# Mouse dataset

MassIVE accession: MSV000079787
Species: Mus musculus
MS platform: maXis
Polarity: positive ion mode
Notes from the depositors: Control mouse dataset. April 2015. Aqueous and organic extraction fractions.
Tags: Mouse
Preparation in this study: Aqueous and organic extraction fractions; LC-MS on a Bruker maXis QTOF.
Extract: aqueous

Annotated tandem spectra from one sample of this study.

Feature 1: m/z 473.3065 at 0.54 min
129.102/11, 130.086/15 (C6H12NO2+), 141.102/9 (C7H13N2O+), 147.112/39 (C6H15N2O2+), 155.117/10 (C8H15N2O+), 183.113/23 (C9H15N2O2+), 185.164/9 (C10H21N2O+), 200.139/100 (C9H18N3O2+), 201.142/15, 228.133/38 (C10H18N3O3+), 246.181/24 (C11H24N3O3+), 327.201/14 (C15H27N4O4+ loss of C6H14N2O2), 359.267/9, 473.302/33 (C21H41N6O6+ precursor)
Call: C21H41N6O6+; most likely C21H40N6O6 as [M+H]+. No structure assigned. Class: Polypeptides. Estimated probability 0.97.
Possible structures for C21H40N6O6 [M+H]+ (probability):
- CC(C)CC(NC(=O)C(N)CC(N)=O)C(=O)NC(C(=O)NC(CCCCN)C(=O)O)C(C)C (in silico): 0.08
- CCC(C)C(NC(=O)C(N)CC(N)=O)C(=O)NC(C(=O)NC(CCCCN)C(=O)O)C(C)C (in silico): 0.06
- not listed: 0.86

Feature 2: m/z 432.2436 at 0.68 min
120.064/22, 129.065/29 (C5H9N2O2+), 130.050/18 (C5H8NO3+), 141.067/18 (C6H9N2O2+), 169.133/24 (C9H17N2O+), 173.092/38 (C7H13N2O3+), 191.103/22 (C7H15N2O4+), 196.143/100 (C10H18N3O+), 197.128/90 (C10H17N2O2+), 214.155/87, 224.139/25 (C11H18N3O2+), 225.122/22 (C11H17N2O3+), 295.175/22, 414.234/21 (C18H32N5O6+ loss of H2O)
Call: C18H34N5O7+; most likely C18H33N5O7 as [M+H]+. No structure assigned. Estimated probability 0.93.
Possible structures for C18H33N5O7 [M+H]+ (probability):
- CC(C)CC(NC(=O)C(N)CCC(N)=O)C(=O)NC(C)C(=O)NC(C(=O)O)C(C)O (in silico): 0.12
- CCC(C)C(NC(=O)C(N)CCC(N)=O)C(=O)NC(C)C(=O)NC(C(=O)O)C(C)O (in silico): 0.06
- not listed: 0.82

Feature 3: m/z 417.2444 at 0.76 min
110.070/10 (C5H8N3+), 115.086/7 (C5H11N2O+), 116.070/9 (C5H10NO2+), 156.111/20, 158.091/19, 173.128/15 (C8H17N2O2+), 175.117/57 (C6H15N4O2+), 197.126/8, 201.123/8 (C9H17N2O3+), 215.137/12 (C10H19N2O3+), 225.121/8, 271.176/21 (C12H23N4O3+ loss of C5H10N2O3), 399.231/8 (C17H31N6O5+ loss of H2O), 417.243/100 (C17H33N6O6+ precursor)
Call: C17H33N6O6+; most likely C17H32N6O6 as [M+H]+. No structure assigned. Class: Polypeptides. Estimated probability 0.93.

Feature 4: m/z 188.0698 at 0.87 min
115.054/29 (C9H7+ loss of C2H3NO2), 116.058/16, 117.057/38, 118.065/100 (C8H8N+ loss of C3H2O2), 119.068/17, 129.102/19, 141.055/19, 142.064/19 (C10H8N+ loss of CH2O2), 143.073/70, 144.079/27, 145.077/29, 146.059/39 (C9H8NO+ loss of C2H2O), 147.061/17, 170.059/24 (C11H8NO+ loss of H2O)
Call: Composition C11H10NO2+; not identified further. Estimated probability 1.00.

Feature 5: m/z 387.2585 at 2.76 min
110.071/10 (C5H8N3+), 118.088/8, 120.077/6, 129.101/7, 136.075/11 (C8H10NO+), 143.117/100 (C7H15N2O+), 144.119/13, 166.064/6 (C12H8N+), 171.112/63 (C8H15N2O2+), 171.149/18 (C9H19N2O+), 172.116/9, 199.146/8 (C15H19+ loss of C3H16N4O5), 217.153/41 (C10H21N2O3+ loss of C8H14N2O2), 218.160/7
Call: C18H35N4O5+; most likely C18H34N4O5 as [M+H]+. No structure assigned. Class: Polypeptides. Estimated probability 0.96.
Possible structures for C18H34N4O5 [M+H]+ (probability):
- CC(N)C(=O)NC(C(=O)NC(C(=O)NC(C(=O)O)C(C)C)C(C)C)C(C)C (in silico): 0.16
- not listed: 0.84

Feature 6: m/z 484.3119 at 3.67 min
110.070/18 (C5H8N3+), 120.079/18, 136.075/31 (C8H10NO+), 141.100/40, 169.096/100 (C8H13N2O2+), 170.100/18, 183.147/48, 211.144/58 (C11H19N2O2+), 282.180/100 (C14H24N3O3+), 283.182/23, 301.184/19 (C13H25N4O4+ loss of C10H17NO2), 367.272/33, 371.225/45 (C17H31N4O5+ loss of C6H11NO), 484.313/25 (C23H42N5O6+ precursor)
Call: C23H42N5O6+; most likely C23H41N5O6 as [M+H]+. No structure assigned. Class: Polypeptides. Estimated probability 0.93.

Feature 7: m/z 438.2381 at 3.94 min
119.048/8 (C8H7O+), 129.102/5, 147.044/100 (C9H7O2+), 148.047/9, 201.124/12, 203.117/6 (C12H15N2O+), 204.102/70 (C12H14NO2+), 205.106/9, 221.127/8 (C12H17N2O2+), 274.191/5 (C16H24N3O+ loss of C9H8O3), 275.174/18 (C16H23N2O2+ loss of C9H9NO2), 292.201/43 (C16H26N3O2+ loss of C9H6O2), 293.204/6, 438.240/9 (C25H32N3O4+ precursor)
Call: Level 3: C25H31N3O4 | [M+H]+ | Dicoumaroyl Spermidine or isomer | O=C(C=Cc1ccc(O)cc1)NCCCCNCCCNC(=O)C=Cc1ccc(O)cc1. (Benzenoids > Benzene and substituted derivatives)

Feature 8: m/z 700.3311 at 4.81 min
129.103/34, 148.004/64 (C4H3FNO4+), 157.097/27 (C7H13N2O2+), 187.104/25, 201.123/63, 215.138/36, 227.175/27 (C12H23N2O2+), 300.158/36, 454.230/32, 485.276/27, 502.262/51, 520.264/53, 538.281/100, 700.325/36
Call: Ion C36H43FN9O5+; neutral C36H42FN9O5, RDBE 20; structure open.

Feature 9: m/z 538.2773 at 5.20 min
148.004/100, 150.001/5, 393.237/7, 395.254/5, 411.248/33, 412.250/10, 413.262/9 (C24H38NaO4+ loss of C2H7NO3S), 484.248/8, 502.257/14, 503.260/6, 518.249/11, 520.263/13, 536.261/13, 538.274/10 (C26H45NNaO7S+ precursor)
Call: C26H45NO7S, [M+Na]+: Taurocholic acid or an isomer (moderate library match). CC(CCC(=O)NCCS(=O)(=O)O)C1CCC2C3C(O)CC4CC(O)CCC4(C)C3CC(O)C12C Ambiguous: taurohyocholic acid (CC(CCC(=O)NCCS(=O)(=O)O)C1CCC2C3C(O)C(O)C4CC(O)CCC4(C)C3CCC12C) fits too. Belongs to Lipids and lipid-like molecules / Steroids and steroid derivatives.

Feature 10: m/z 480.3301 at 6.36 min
126.021/40, 147.115/26 (C11H15+), 199.148/24 (C15H19+), 201.162/36 (C15H21+), 209.131/29 (C16H17+), 211.148/40 (C16H19+), 213.165/27, 227.143/42 (C16H19O+), 319.240/45 (C24H31+ loss of C3H15NO6), 337.251/85 (C24H33O+ loss of C3H13NO5), 338.257/24, 339.268/30, 426.300/100 (C27H40NO3+ loss of 3 H2O), 464.280/42
Call: Formula C27H45NO6, ion [M+H]+. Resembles Ala-CA (CC(NC(=O)CCC(C)C1CCC2C3C(O)CC4CC(O)CCC4(C)C3CC(O)C12C)C(=O)O) but not peak for peak; possibly an isomer.

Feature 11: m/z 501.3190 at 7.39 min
157.102/44 (C12H13+), 159.119/66, 161.131/60 (C12H17+), 173.132/52 (C13H17+), 175.147/94 (C13H19+), 185.133/73 (C14H17+), 187.146/100 (C14H19+), 189.125/63, 203.140/58, 231.137/49 (C15H19O2+), 233.155/88, 419.290/42 (C29H39O2+ loss of CH6O4), 465.301/40 (C30H41O4+ loss of 2 H2O), 483.309/59 (C30H43O5+ loss of H2O)
Call: Composition C30H45O6+; not identified further. Estimated probability 1.00.

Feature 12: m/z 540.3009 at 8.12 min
104.107/14 (C5H14NO+), 125.001/10, 135.113/7, 146.979/23, 184.073/100, 324.970/7, 335.257/12, 335.884/7, 344.078/6, 406.836/6, 415.151/10, 481.230/64 (C23H39NaO7P+ loss of C3H9N), 482.234/18, 540.306/23 (C26H48NNaO7P+ precursor)
Call: Composition C26H48NNaO7P+; not identified further. Class: Glycerophospholipids. Estimated probability 0.99.

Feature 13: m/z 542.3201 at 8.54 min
104.106/34 (C5H14NO+), 125.000/8, 146.981/15 (C2H5NaO4P+), 184.073/100, 185.076/5, 337.272/9, 483.247/65 (C23H41NaO7P+ loss of C3H9N), 484.251/17, 485.247/5, 526.321/5, 542.318/11 (C26H50NNaO7P+ precursor)
Call: Composition C26H50NNaO7P+; not identified further. Class: Glycerophospholipids. Estimated probability 0.97.

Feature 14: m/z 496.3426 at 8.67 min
104.107/29 (C5H14NO+), 125.000/10 (C2H6O4P+), 184.075/100 (C12H10NO+), 185.077/9, 313.273/7 (C19H37O3+ loss of C5H14NO4P), 478.328/5 (C24H49NO6P+ loss of H2O), 496.340/25 (C24H51NO7P+ precursor)
Call: [M+H]+ of LPC 16:0, C24H50NO7P; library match, given at the level the spectrum supports. Class: lysophosphatidylcholine.

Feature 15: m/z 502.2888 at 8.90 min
120.965/11, 136.929/8, 195.002/22 (C3H9NaO6P+), 210.966/10, 339.288/42, 340.289/9, 379.282/7 (C21H40NaO4+ loss of C2H6NO3P), 441.232/24, 445.266/8, 459.245/100 (C21H41NaO7P+ loss of C2H5N), 460.250/33, 461.248/8, 475.213/17, 502.289/12 (C23H46NNaO7P+ precursor)
Call: C23H46NO7P, [M+Na]+: LPE 18:1 or an isomer (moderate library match). Double-bond position and branching are not determined. Class: lysophosphatidylethanolamine.

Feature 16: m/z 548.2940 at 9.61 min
104.106/27 (C5H14NO+), 120.964/10, 184.073/100, 185.077/10, 207.999/21, 341.303/52 (C21H41O3+), 342.313/17 (C22H41NNa+), 443.251/24, 461.264/66, 462.272/21, 487.280/51 (C23H45NaO7P+ loss of CH3NO2), 488.279/14, 546.339/13, 548.296/21 (C24H48NNaO9P+ precursor)
Call: Composition C24H48NNaO9P+; not identified further. Class: Glycerophospholipids. Estimated probability 1.00.

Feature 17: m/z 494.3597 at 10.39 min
155.007/13, 184.072/18 (C5H15NO4P+), 297.084/9, 311.111/9, 317.179/13, 322.348/100 (C22H44N+ loss of C3H9O6P), 323.350/21, 335.194/10 (C16H32O5P+ loss of C9H21NO), 340.358/30 (C22H46NO+ loss of C3H7O5P), 341.177/9, 420.328/12, 476.342/9, 477.344/10, 494.365/18
Call: Composition C25H53NO6P+; not identified further. Class: Glycerophospholipids. Estimated probability 0.98.

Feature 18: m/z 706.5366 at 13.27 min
125.000/11 (C2H6O4P+), 184.073/100, 185.077/5, 186.079/5, 201.006/7, 337.097/6, 464.337/6, 496.331/5, 508.294/7, 538.834/7, 611.894/6, 626.384/7, 660.523/8, 706.531/13 (C38H77NO8P+ precursor)
Call: Level 3: PC 30:0 | C38H76NO8P | [M+H]+.
